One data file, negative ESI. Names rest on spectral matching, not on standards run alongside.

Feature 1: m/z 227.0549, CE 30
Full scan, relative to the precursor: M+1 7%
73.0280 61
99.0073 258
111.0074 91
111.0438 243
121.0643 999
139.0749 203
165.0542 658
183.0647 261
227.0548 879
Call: C10H11O6-; most likely C10H12O6 as [M-H]-. No structure assigned. Confidence 0.97. Observed at 354 s.
Assigned peaks: 227.0548 C10H11O6- precursor | 183.0647 C9H11O4- (loss of CO2) | 165.0542 C9H9O3- (loss of CH2O3) | 139.0749 C8H11O2- (loss of C2O4) | 121.0643 C8H9O- (loss of C2H2O5) | 111.0438 C6H7O2- (loss of C4H4O4) | 111.0074 C5H3O3- (loss of C5H8O3) | 99.0073 C4H3O3- (loss of C6H8O3) | 73.0280 C3H5O2- (loss of C7H6O4)
Possible structures for C10H12O6 [M-H]- (probability): 2-[4-(carboxymethyl)-2,5-dioxocyclohexyl]acetic acid, O=C(O)CC1CC(=O)C(CC(=O)O)CC1=O 7% | bicyclo[2.2.1]heptane-2,3,5-tricarboxylic acid, O=C(O)C1CC2CC1C(C(=O)O)C2C(=O)O 5% | 2-[[5-(hydroxymethyl)furan-2-yl]methyl]butanedioic acid, O=C(O)CC(Cc1ccc(CO)o1)C(=O)O 3% | not listed 85%

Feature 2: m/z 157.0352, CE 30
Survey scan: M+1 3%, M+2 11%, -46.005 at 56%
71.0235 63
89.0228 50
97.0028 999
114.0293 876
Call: Ion formula C4H5N4O3-; adduct and structure open. Confidence 1.00. Observed at 353 s.
Assigned peaks: 114.0293 C3H4N3O2- (loss of HNCO) | 97.0028 C3HN2O2- (loss of CH4N2O) | 71.0235 C2H3N2O- (loss of C2H2N2O2)

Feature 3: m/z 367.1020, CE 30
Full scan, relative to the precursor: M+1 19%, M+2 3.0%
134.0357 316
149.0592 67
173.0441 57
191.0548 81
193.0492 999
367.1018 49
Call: 3-O-Feruloylquinic acid, C17H20O9, [M-H]-, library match (level 2). SMILES COc1cc(C=CC(=O)OC2CC(O)(C(=O)O)CC(O)C2O)ccc1O. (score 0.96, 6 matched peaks). Observed at 352 s.
Assigned peaks: 367.1018 C17H19O9- precursor | 193.0492 C10H9O4- (piece *OC(=O)C=Cc1ccc(O)c(OC)c1) | 191.0548 C7H11O6- quinate | 173.0441 C7H9O5- (piece *C1CC(O)(C(=O)O)CC(O)C1O) | 149.0592 C9H9O2- (piece *C=Cc1ccc(O)c(OC)c1) | 134.0357 C8H6O2-•

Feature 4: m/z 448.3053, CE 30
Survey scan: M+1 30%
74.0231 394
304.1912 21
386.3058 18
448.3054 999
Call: Ion formula C26H42NO5-; adduct and structure open. Confidence 0.99. Observed at 356 s.
Assigned peaks: 448.3054 C26H42NO5- precursor | 74.0231 C2H4NO2-

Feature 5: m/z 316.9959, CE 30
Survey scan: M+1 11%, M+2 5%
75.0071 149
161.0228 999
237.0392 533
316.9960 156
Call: C11H9O9S-; most likely C11H10O9S as [M-H]-. No structure assigned. Confidence 1.00. Observed at 355 s.
Assigned peaks: 316.9960 C11H9O9S- precursor | 237.0392 C11H9O6- (loss of SO3) | 161.0228 C9H5O3- (loss of C2H4O6S) | 75.0071 C2H3O3-
Possible structures for C11H10O9S [M-H]- (probability): O=C(O)COC(=O)C=Cc1ccc(O)c(OS(=O)(=O)O)c1 (in silico) 6% | O=C(O)COC(=O)C=Cc1ccc(OS(=O)(=O)O)c(O)c1 (in silico) 5% | not listed 89%

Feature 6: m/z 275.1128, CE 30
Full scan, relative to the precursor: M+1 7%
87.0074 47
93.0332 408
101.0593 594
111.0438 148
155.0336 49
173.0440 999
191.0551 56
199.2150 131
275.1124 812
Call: Ion formula C12H19O7-; adduct and structure open. Confidence 1.00. Observed at 350 s.
Assigned peaks: 275.1124 C12H19O7- precursor | 191.0551 C7H11O6- (loss of C5H8O) | 173.0440 C7H9O5- (loss of C5H10O2) | 155.0336 C7H7O4- (loss of C5H12O3) | 111.0438 C6H7O2- (loss of C6H12O5) | 101.0593 C5H9O2- (loss of C7H10O5) | 93.0332 C6H5O- (loss of C6H14O6) | 87.0074 C3H3O3- (loss of C9H16O4)

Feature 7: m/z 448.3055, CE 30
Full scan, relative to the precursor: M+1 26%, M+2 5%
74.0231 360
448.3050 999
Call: Ion formula C26H42NO5-; adduct and structure open. Confidence 0.92. Observed at 352 s.
Assigned peaks: 448.3050 C26H42NO5- precursor | 74.0231 C2H4NO2-

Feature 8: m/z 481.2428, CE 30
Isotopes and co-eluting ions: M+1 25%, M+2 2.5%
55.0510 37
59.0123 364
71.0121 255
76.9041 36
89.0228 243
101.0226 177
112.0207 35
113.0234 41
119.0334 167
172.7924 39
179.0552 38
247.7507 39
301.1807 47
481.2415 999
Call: C25H37O9-; most likely C25H38O9 as [M-H]-. No structure assigned. Confidence 0.93. Observed at 352 s.
Assigned peaks: 481.2415 C25H37O9- precursor | 179.0552 C6H11O6- | 119.0334 C4H7O4- | 113.0234 C5H5O3- | 101.0226 C4H5O3- | 89.0228 C3H5O3- | 71.0121 C3H3O2- | 59.0123 C2H3O2-
Possible structures for C25H38O9 [M-H]- (probability): 2-Glucopyranosylatractyligenin, C=C1C2CCC3C4(C)CC(OC5OC(CO)C(O)C(O)C5O)CC(C(=O)O)C4CCC3(C2)C1O 16% | Fraxinuacidoside, CC1=CC(C2=C(C)CCC(OC3OC(CO)C(O)C(O)C3O)C2(C)C)C(C=C(C)C(=O)O)OC1 11% | not listed 73%

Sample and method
Source: Homo sapiens
Acquired on: Thermo Q Exactive Plus Orbitrap
Study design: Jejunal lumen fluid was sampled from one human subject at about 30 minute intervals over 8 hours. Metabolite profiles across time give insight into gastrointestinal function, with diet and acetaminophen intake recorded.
Time: time point 14
Material: jejunum lumen supernatant
Method: HILIC, negative mode
This injection: factor: Time point 14
Title: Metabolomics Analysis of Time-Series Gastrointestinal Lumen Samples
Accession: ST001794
